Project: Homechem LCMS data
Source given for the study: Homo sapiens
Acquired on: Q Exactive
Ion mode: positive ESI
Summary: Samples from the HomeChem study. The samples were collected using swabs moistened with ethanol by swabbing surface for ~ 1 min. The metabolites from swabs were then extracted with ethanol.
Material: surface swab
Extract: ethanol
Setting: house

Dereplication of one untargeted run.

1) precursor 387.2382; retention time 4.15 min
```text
79.0544 ... 25 C6H7+;
81.0700 ... 15 C6H9+;
83.0493 ... 4 C5H7O+;
83.0856 ... 30 C6H11+;
85.0647 ... 2;
93.0699 ... 5 C7H9+;
95.0857 ... 3;
97.1011 ... 100 C7H13+;
101.0959 ... 2;
107.0855 ... 31 C8H11+;
109.1011 ... 3;
111.0803 ... 3;
125.0960 ... 100 C8H13O+;
135.0805 ... 7 C9H11O+;
137.0596 ... 3;
143.1067 ... 10 C8H15O2+;
143.1180 ... 4;
153.0910 ... 11 C9H13O2+;
167.0704 ... 3;
171.1013 ... 10 C9H15O3+;
189.1120 ... 62 C9H17O4+;
199.1324 ... 5 C11H19O3+;
227.1276 ... 9 C12H19O4+;
245.1383 ... 5 C12H21O5+;
295.1915 ... 2;
356.1857 ... 2;
369.2306 ... 6;
387.2396 ... 49 C20H35O7+ (precursor)
```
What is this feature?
The ion is C20H35O7+. Confidence 1.00.

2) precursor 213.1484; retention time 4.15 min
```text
79.0544 ... 32 C6H7+;
81.0336 ... 2;
81.0700 ... 100 C6H9+;
83.0493 ... 6 C5H7O+;
83.0856 ... 21 C6H11+;
85.0648 ... 5 C5H9O+;
91.0542 ... 21 C7H7+;
93.0699 ... 70 C7H9+;
95.0491 ... 7 C6H7O+;
95.0855 ... 28 C7H11+;
97.0648 ... 14 C6H9O+;
97.1012 ... 2;
99.0802 ... 3;
105.0699 ... 8 C8H9+;
107.0855 ... 40 C8H11+;
109.0646 ... 3;
109.1011 ... 4;
111.0804 ... 10 C7H11O+;
117.0698 ... 14 C9H9+;
119.0853 ... 3;
121.0649 ... 3;
121.1011 ... 20 C9H13+;
123.1168 ... 8 C9H15+;
131.0855 ... 16 C10H11+;
133.1011 ... 25 C10H13+;
135.0803 ... 4;
135.1167 ... 22 C10H15+;
149.1324 ... 38 C11H17+;
151.1119 ... 3;
157.1009 ... 3;
159.1168 ... 21 C12H15+;
171.1163 ... 2;
177.1272 ... 7 C12H17O+;
195.1375 ... 9 C12H19O2+
```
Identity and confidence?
The ion is C12H21O3+. Confidence 1.00.

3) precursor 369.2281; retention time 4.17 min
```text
79.0543 ... 15 C6H7+;
81.0700 ... 13 C6H9+;
83.0492 ... 4 C5H7O+;
83.0856 ... 16 C6H11+;
93.0699 ... 8 C7H9+;
95.0490 ... 4;
95.0856 ... 4 C7H11+;
97.1012 ... 68 C7H13+;
101.0596 ... 3;
107.0855 ... 23 C8H11+;
109.1012 ... 8 C8H13+;
111.0804 ... 4 C7H11O+;
121.1014 ... 3;
123.0803 ... 5 C8H11O+;
125.0960 ... 88 C8H13O+;
133.1014 ... 3;
135.0804 ... 10 C9H11O+;
143.1067 ... 9 C8H15O2+;
147.1166 ... 3;
151.0755 ... 4 C9H11O2+;
151.1116 ... 3;
153.0909 ... 36 C9H13O2+;
163.1120 ... 4 C11H15O+;
171.1016 ... 13 C9H15O3+;
179.1062 ... 4 C11H15O2+;
189.1120 ... 69 C9H17O4+;
227.1279 ... 8 C12H19O4+;
229.0747 ... 7;
259.1695 ... 7 C17H23O2+;
269.1056 ... 7;
277.1804 ... 9 C17H25O3+;
277.2170 ... 3;
295.1910 ... 5 C17H27O4+;
333.1728 ... 5;
351.1806 ... 5;
369.2285 ... 100 C20H33O6+ (precursor)
```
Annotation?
The ion is C20H33O6+. Confidence 0.98.

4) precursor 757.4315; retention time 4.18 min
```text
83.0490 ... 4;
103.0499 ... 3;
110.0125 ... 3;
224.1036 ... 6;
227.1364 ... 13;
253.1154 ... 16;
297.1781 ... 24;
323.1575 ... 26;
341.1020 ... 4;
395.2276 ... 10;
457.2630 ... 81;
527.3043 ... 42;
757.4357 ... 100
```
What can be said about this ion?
No annotation.

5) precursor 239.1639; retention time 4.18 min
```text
79.0544 ... 15 C6H7+;
81.0700 ... 35 C6H9+;
83.0492 ... 6 C5H7O+;
83.0856 ... 7 C6H11+;
85.0648 ... 2 C5H9O+;
91.0542 ... 7 C7H7+;
93.0699 ... 27 C7H9+;
95.0492 ... 2 C6H7O+;
95.0855 ... 11 C7H11+;
97.0648 ... 6 C6H9O+;
97.1010 ... 2 C7H13+;
99.0440 ... 8 C5H7O2+;
99.0804 ... 1;
101.0597 ... 1;
105.0698 ... 4 C8H9+;
107.0854 ... 16 C8H11+;
109.0647 ... 2 C7H9O+;
109.1010 ... 2 C8H13+;
111.0804 ... 3 C7H11O+;
117.0697 ... 4 C9H9+;
119.0853 ... 2 C9H11+;
121.1011 ... 7 C9H13+;
123.0803 ... 1;
123.1167 ... 4 C9H15+;
131.0855 ... 4 C10H11+;
133.1011 ... 5 C10H13+;
135.0803 ... 1;
135.1166 ... 5 C10H15+;
147.1170 ... 1;
149.1324 ... 8 C11H17+;
159.1168 ... 7 C12H15+;
177.1273 ... 3 C12H17O+;
183.1379 ... 26 C11H19O2+;
195.1378 ... 1;
211.1693 ... 2 C13H23O2+;
239.1641 ... 100 C14H23O3+ (precursor)
```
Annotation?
The ion is C14H23O3+. Confidence 1.00.

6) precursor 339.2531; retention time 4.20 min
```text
79.0544 ... 48 C6H7+;
81.0700 ... 99 C6H9+;
83.0856 ... 34 C6H11+;
85.1010 ... 21 C6H13+;
91.0541 ... 44 C7H7+;
93.0698 ... 70 C7H9+;
95.0492 ... 29 C6H7O+;
95.0854 ... 95 C7H11+;
97.0646 ... 32 C6H9O+;
97.1010 ... 26 C7H13+;
99.0440 ... 45;
99.0803 ... 46 C6H11O+;
105.0698 ... 37 C8H9+;
107.0855 ... 63 C8H11+;
109.0646 ... 28;
109.1012 ... 58 C8H13+;
111.0801 ... 35 C7H11O+;
119.0853 ... 36 C9H11+;
121.1011 ... 40 C9H13+;
123.0804 ... 35 C8H11O+;
125.0959 ... 33 C8H13O+;
133.1009 ... 46 C10H13+;
135.1166 ... 36 C10H15+;
143.1067 ... 26 C8H15O2+;
147.1167 ... 48 C11H15+;
149.0960 ... 32 C10H13O+;
151.1117 ... 50 C10H15O+;
161.1319 ... 24 C12H17+;
163.1113 ... 21 C11H15O+;
165.1273 ... 65 C11H17O+;
169.0859 ... 43;
215.1274 ... 40;
259.2055 ... 22;
277.2162 ... 100 C18H29O2+;
321.2423 ... 83 C20H33O3+;
339.2525 ... 43 C20H35O4+ (precursor)
```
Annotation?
Level 3: related to FA 18:3;O, with +C2H4O (+44.0262 Da). So [M+H]+ of C20H34O4. Treat the relationship as a lead only.

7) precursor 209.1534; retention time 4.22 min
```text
81.0700 ... 19 C6H9+;
85.0648 ... 16 C5H9O+;
91.0541 ... 18 C7H7+;
93.0698 ... 34 C7H9+;
95.0491 ... 15 C6H7O+;
95.0855 ... 22 C7H11+;
97.0647 ... 20 C6H9O+;
99.0440 ... 59 C5H7O2+;
105.0698 ... 20 C8H9+;
106.0412 ... 32 C7H6O+•;
107.0855 ... 34 C8H11+;
109.0648 ... 22 C7H9O+;
109.1013 ... 17 C8H13+;
111.0806 ... 15 C7H11O+;
119.0853 ... 16 C9H11+;
121.0647 ... 52 C8H9O+;
121.1011 ... 32 C9H13+;
123.0803 ... 88 C8H11O+;
125.0596 ... 36 C7H9O2+;
131.0854 ... 17 C10H11+;
133.1011 ... 50 C10H13+;
135.0803 ... 22 C9H11O+;
135.1167 ... 13 C10H15+;
145.1014 ... 14 C11H13+;
149.0597 ... 57;
149.0960 ... 33 C10H13O+;
149.1325 ... 22 C11H17+;
151.1116 ... 100 C10H15O+;
153.0909 ... 25 C9H13O2+;
163.1118 ... 18 C11H15O+;
173.1326 ... 31 C13H17+;
177.0543 ... 28;
181.0860 ... 15;
191.1066 ... 19;
191.1428 ... 28 C13H19O+;
209.1532 ... 53 C13H21O2+ (precursor)
```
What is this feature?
The ion is C13H21O2+. Confidence 1.00.

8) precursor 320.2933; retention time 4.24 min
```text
91.0542 ... 70 C7H7+;
119.0854 ... 14 C9H11+;
136.1118 ... 1;
200.2003 ... 2;
212.2369 ... 2;
228.2322 ... 35 C14H30NO+;
320.2945 ... 100 C21H38NO+ (precursor)
```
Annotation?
The ion is C21H38NO+. Likely class: Benzene and substituted derivatives. Confidence 1.00.
Structure candidates for C21H38NO [M]+, most likely first: benzyl-(2-hydroxydodecyl)-dimethylazanium, CCCCCCCCCCC(O)C[N+](C)(C)Cc1ccccc1 (0.18); benzyl-(12-hydroxydodecyl)-dimethylazanium, C[N+](C)(CCCCCCCCCCCCO)Cc1ccccc1 (0.12); benzyl-(11-hydroxydodecyl)-dimethylazanium, CC(O)CCCCCCCCCC[N+](C)(C)Cc1ccccc1 (0.05); other (0.65)

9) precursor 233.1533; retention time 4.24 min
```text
81.0699 ... 13 C6H9+;
91.0542 ... 7 C7H7+;
93.0698 ... 18 C7H9+;
95.0856 ... 10 C7H11+;
99.0439 ... 6 C5H7O2+;
105.0698 ... 25 C8H9+;
107.0855 ... 18 C8H11+;
109.0648 ... 16 C7H9O+;
109.1012 ... 7 C8H13+;
117.0699 ... 7 C9H9+;
119.0855 ... 17 C9H11+;
121.0646 ... 7 C8H9O+;
123.0801 ... 10 C8H11O+;
131.0854 ... 19 C10H11+;
133.1011 ... 19 C10H13+;
135.0803 ... 20 C9H11O+;
135.1165 ... 7 C10H15+;
145.1011 ... 26 C11H13+;
147.1167 ... 31 C11H15+;
149.0962 ... 8 C10H13O+;
151.1116 ... 10 C10H15O+;
157.1012 ... 26 C12H13+;
159.0802 ... 11 C11H11O+;
159.1168 ... 17 C12H15+;
163.1115 ... 12 C11H15O+;
171.1169 ... 6 C13H15+;
173.0963 ... 12 C12H13O+;
173.1325 ... 30 C13H17+;
175.1116 ... 100 C12H15O+;
187.1478 ... 12 C14H19+;
189.1270 ... 11 C13H17O+;
191.1429 ... 20 C13H19O+;
197.1324 ... 14 C15H17+;
215.1432 ... 33 C15H19O+;
215.1794 ... 7;
233.1535 ... 81 C15H21O2+ (precursor)
```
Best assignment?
The ion is C15H21O2+. Confidence 1.00.

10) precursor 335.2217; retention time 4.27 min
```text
81.0700 ... 10 C6H9+;
85.0649 ... 13 C5H9O+;
93.0698 ... 17 C7H9+;
95.0490 ... 8 C6H7O+;
95.0855 ... 15 C7H11+;
97.0649 ... 6 C6H9O+;
99.0441 ... 27 C5H7O2+;
99.0804 ... 7 C6H11O+;
105.0697 ... 12 C8H9+;
107.0855 ... 15 C8H11+;
109.0646 ... 15 C7H9O+;
109.1014 ... 6 C8H13+;
111.0804 ... 9 C7H11O+;
119.0855 ... 18 C9H11+;
121.0646 ... 6 C8H9O+;
121.1011 ... 11 C9H13+;
123.0805 ... 12 C8H11O+;
125.0959 ... 14 C8H13O+;
133.1012 ... 16 C10H13+;
135.0802 ... 8 C9H11O+;
143.0855 ... 7 C11H11+;
145.1009 ... 8 C11H13+;
147.1170 ... 19 C11H15+;
149.0962 ... 9 C10H13O+;
151.1119 ... 12 C10H15O+;
153.0911 ... 10 C9H13O2+;
159.1171 ... 8 C12H15+;
161.0958 ... 7 C11H13O+;
161.1323 ... 8 C12H17+;
163.1118 ... 7 C11H15O+;
171.1164 ... 14 C13H15+;
189.1278 ... 14 C13H17O+;
207.1379 ... 10 C13H19O2+;
299.2008 ... 10 C20H27O2+;
317.2109 ... 15 C20H29O3+;
335.2201 ... 100 C20H31O4+ (precursor)
```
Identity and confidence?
The ion is C20H31O4+. Confidence 1.00.

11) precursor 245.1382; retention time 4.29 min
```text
79.0543 ... 9 C6H7+;
81.0700 ... 9 C6H9+;
83.0493 ... 3;
83.0856 ... 25 C6H11+;
85.0651 ... 2;
93.0699 ... 6 C7H9+;
95.0855 ... 2;
97.1012 ... 100 C7H13+;
107.0855 ... 27 C8H11+;
109.1014 ... 4 C8H13+;
111.0804 ... 3 C7H11O+;
117.0697 ... 2;
125.0961 ... 95 C8H13O+;
135.0804 ... 11 C9H11O+;
143.1066 ... 5;
145.1010 ... 2;
153.0911 ... 6 C9H13O2+;
157.1010 ... 2;
159.1165 ... 2;
171.1017 ... 13 C9H15O3+;
185.1321 ... 2;
189.1120 ... 58 C9H17O4+;
227.1269 ... 2;
245.1373 ... 41 C12H21O5+ (precursor)
```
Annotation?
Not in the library, but it fragments like Diethyl 2-methyl-3-oxosuccinate (CCOC(=O)C(=O)C(C)C(=O)OCC) offset by +42.0470 = +C3H6. Ion C12H21O5+, neutral C12H20O5. The link is tentative.

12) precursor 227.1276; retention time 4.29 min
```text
79.0544 ... 9 C6H7+;
81.0701 ... 9 C6H9+;
83.0492 ... 4 C5H7O+;
83.0856 ... 7 C6H11+;
91.0540 ... 2 C7H7+;
93.0697 ... 6 C7H9+;
95.0488 ... 2;
95.0854 ... 3 C7H11+;
97.1012 ... 37 C7H13+;
99.0440 ... 2 C5H7O2+;
107.0855 ... 17 C8H11+;
109.0644 ... 1;
109.1012 ... 12 C8H13+;
111.0802 ... 2 C7H11O+;
117.0694 ... 2;
121.1017 ... 2 C9H13+;
123.0802 ... 4 C8H11O+;
125.0961 ... 50 C8H13O+;
133.1011 ... 2 C10H13+;
135.0806 ... 8 C9H11O+;
143.1062 ... 2 C8H15O2+;
145.1009 ... 2;
151.1116 ... 4 C10H15O+;
153.0914 ... 5 C9H13O2+;
163.1112 ... 2;
167.0707 ... 3 C9H11O3+;
167.1077 ... 2;
171.1015 ... 7 C9H15O3+;
171.1153 ... 2;
181.1216 ... 1;
185.1317 ... 2;
189.1120 ... 24 C9H17O4+;
191.1430 ... 2;
209.1163 ... 2 C12H17O3+;
209.1533 ... 4;
227.1275 ... 100 C12H19O4+ (precursor)
```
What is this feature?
The ion is C12H19O4+. Possibly formed in the source. Confidence 1.00.

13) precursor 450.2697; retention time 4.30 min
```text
79.0542 ... 3;
81.0700 ... 4;
83.0856 ... 9 C6H11+;
93.0698 ... 2;
97.1012 ... 36 C7H13+;
107.0856 ... 10 C8H11+;
109.1014 ... 2;
115.0753 ... 13 C6H11O2+;
116.0786 ... 4;
125.0961 ... 63 C8H13O+;
135.0805 ... 6 C9H11O+;
143.1063 ... 5 C8H15O2+;
153.0910 ... 6 C9H13O2+;
171.1014 ... 15 C9H15O3+;
189.1121 ... 64 C9H17O4+;
227.1278 ... 83 C12H19O4+;
245.1383 ... 100 C12H21O5+;
397.2223 ... 21 C21H33O7+;
415.2325 ... 40 C21H35O8+
```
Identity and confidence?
Best ion formula, uncertain: C21H40NO9+.

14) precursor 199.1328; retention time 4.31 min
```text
79.0543 ... 36 C6H7+;
81.0700 ... 21 C6H9+;
83.0493 ... 6 C5H7O+;
83.0856 ... 45 C6H11+;
91.0541 ... 9 C7H7+;
93.0698 ... 35 C7H9+;
95.0494 ... 4 C6H7O+;
95.0852 ... 4 C7H11+;
97.0651 ... 3;
97.1011 ... 100 C7H13+;
105.0701 ... 4;
107.0855 ... 71 C8H11+;
109.0644 ... 4 C7H9O+;
109.1011 ... 8 C8H13+;
111.0430 ... 2;
111.0805 ... 8 C7H11O+;
117.0698 ... 6 C9H9+;
121.1005 ... 2;
125.0599 ... 2;
125.0961 ... 68 C8H13O+;
135.0802 ... 32 C9H11O+;
139.1118 ... 2;
140.0471 ... 5;
142.0774 ... 3;
143.0856 ... 12;
144.1060 ... 2;
153.0911 ... 19 C9H13O2+;
157.1013 ... 19;
158.1539 ... 7;
171.1018 ... 5 C9H15O3+;
171.1168 ... 6;
199.1324 ... 8 C11H19O3+ (precursor)
```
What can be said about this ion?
The ion is C11H19O3+. Confidence 1.00.
Structure candidates for C11H20O4 [M+H-H2O]+, most likely first: azelaic acid monoethyl ester, CCOC(=O)CCCCCCCC(=O)O (0.30); other (0.70)

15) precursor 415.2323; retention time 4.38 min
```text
79.0544 ... 9 C6H7+;
81.0701 ... 11 C6H9+;
83.0493 ... 5 C5H7O+;
83.0857 ... 34 C6H11+;
93.0698 ... 7 C7H9+;
95.0853 ... 2;
97.0651 ... 2;
97.1012 ... 91 C7H13+;
99.0443 ... 2;
101.0596 ... 2;
105.0701 ... 2;
107.0855 ... 26 C8H11+;
109.1012 ... 3;
111.0803 ... 9 C7H11O+;
115.0753 ... 3;
121.1008 ... 5 C9H13+;
125.0960 ... 100 C8H13O+;
129.0544 ... 2;
135.0802 ... 10 C9H11O+;
135.1164 ... 3;
139.1119 ... 5 C9H15O+;
143.1068 ... 6 C8H15O2+;
147.0803 ... 3;
149.0959 ... 2;
151.0387 ... 3;
153.0909 ... 7 C9H13O2+;
171.1017 ... 12 C9H15O3+;
175.0965 ... 3;
181.0491 ... 2;
189.1120 ... 65 C9H17O4+;
203.1271 ... 3;
227.1276 ... 35 C12H19O4+;
245.1384 ... 2;
281.1864 ... 7;
397.2212 ... 10 C21H33O7+;
415.2328 ... 74 C21H35O8+ (precursor)
```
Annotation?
The ion is C21H35O8+. Confidence 0.94.

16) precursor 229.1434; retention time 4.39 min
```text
81.0334 ... 3;
81.0700 ... 9 C6H9+;
83.0856 ... 7 C6H11+;
85.0646 ... 3;
91.0542 ... 5 C7H7+;
93.0697 ... 3;
95.0853 ... 6 C7H11+;
105.0695 ... 2;
107.0850 ... 3;
109.1012 ... 100 C8H13+;
111.0804 ... 5 C7H11O+;
119.0855 ... 10 C9H11+;
131.0857 ... 2;
137.0961 ... 6 C9H13O+;
147.1164 ... 2;
155.1066 ... 10 C9H15O2+;
157.1011 ... 2;
159.0800 ... 2;
171.1163 ... 2;
173.1174 ... 26 C9H17O3+;
193.1228 ... 5 C12H17O2+;
211.1322 ... 3;
212.0653 ... 14;
229.1426 ... 41 C12H21O4+ (precursor)
```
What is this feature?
C12H21O4+; most likely C12H20O4 as [M+H]+. No structure assigned. Confidence 0.90.

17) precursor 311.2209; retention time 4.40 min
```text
79.0544 ... 16 C6H7+;
81.0701 ... 27 C6H9+;
83.0492 ... 15 C5H7O+;
83.0856 ... 23 C6H11+;
91.0541 ... 14 C7H7+;
93.0698 ... 23 C7H9+;
95.0491 ... 24 C6H7O+;
95.0855 ... 25 C7H11+;
97.0648 ... 11 C6H9O+;
97.1012 ... 23 C7H13+;
99.0804 ... 29 C6H11O+;
105.0698 ... 11 C8H9+;
107.0855 ... 22 C8H11+;
109.1012 ... 33 C8H13+;
111.0804 ... 10 C7H11O+;
119.0854 ... 16 C9H11+;
121.1013 ... 14 C9H13+;
123.0803 ... 8 C8H11O+;
125.0960 ... 25 C8H13O+;
131.0855 ... 12 C10H11+;
133.1009 ... 13 C10H13+;
135.1166 ... 10 C10H15+;
137.0961 ... 10 C9H13O+;
139.1116 ... 42 C9H15O+;
145.1009 ... 12 C11H13+;
149.0963 ... 12 C10H13O+;
151.1116 ... 27 C10H15O+;
159.1165 ... 10 C12H15+;
163.1116 ... 34 C11H15O+;
165.1273 ... 9 C11H17O+;
177.1271 ... 12 C12H17O+;
195.1372 ... 9 C12H19O2+;
223.1325 ... 8 C13H19O3+;
275.2002 ... 33 C18H27O2+;
293.2108 ... 100 C18H29O3+;
311.2212 ... 23 C18H31O4+ (precursor)
```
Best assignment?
The ion is C18H31O4+. Likely class: Fatty Acyls. Confidence 1.00.

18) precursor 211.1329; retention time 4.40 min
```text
79.0544 ... 24 C6H7+;
81.0336 ... 100 C5H5O+;
81.0700 ... 33 C6H9+;
83.0493 ... 42 C5H7O+;
83.0856 ... 40 C6H11+;
85.0649 ... 23 C5H9O+;
91.0542 ... 33 C7H7+;
93.0700 ... 20 C7H9+;
95.0491 ... 38 C6H7O+;
95.0855 ... 16 C7H11+;
97.0647 ... 7 C6H9O+;
97.1012 ... 9 C7H13+;
99.0440 ... 29 C5H7O2+;
101.0597 ... 9 C5H9O2+;
105.0699 ... 30 C8H9+;
107.0491 ... 9;
107.0855 ... 17 C8H11+;
109.0648 ... 14 C7H9O+;
111.0804 ... 18 C7H11O+;
113.0596 ... 11 C6H9O2+;
119.0855 ... 35 C9H11+;
121.1011 ... 14 C9H13+;
129.0697 ... 17 C10H9+;
131.0855 ... 15 C10H11+;
133.1012 ... 30 C10H13+;
137.0961 ... 7;
147.0804 ... 8;
147.1168 ... 26 C11H15+;
149.0961 ... 13;
151.1117 ... 7;
153.0910 ... 13;
157.1011 ... 27 C12H13+;
165.1275 ... 8 C11H17O+;
175.1117 ... 34 C12H15O+;
193.1223 ... 62 C12H17O2+;
211.1322 ... 29 C12H19O3+ (precursor)
```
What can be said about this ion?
Level 3: related to the [M+H-H2O]+ ion of Brassylic acid, O=C(O)CCCCCCCCCCCC(=O)O, with -CH4 (-16.0313 Da). That gives C12H19O3+. The formula is firmer than the structure.
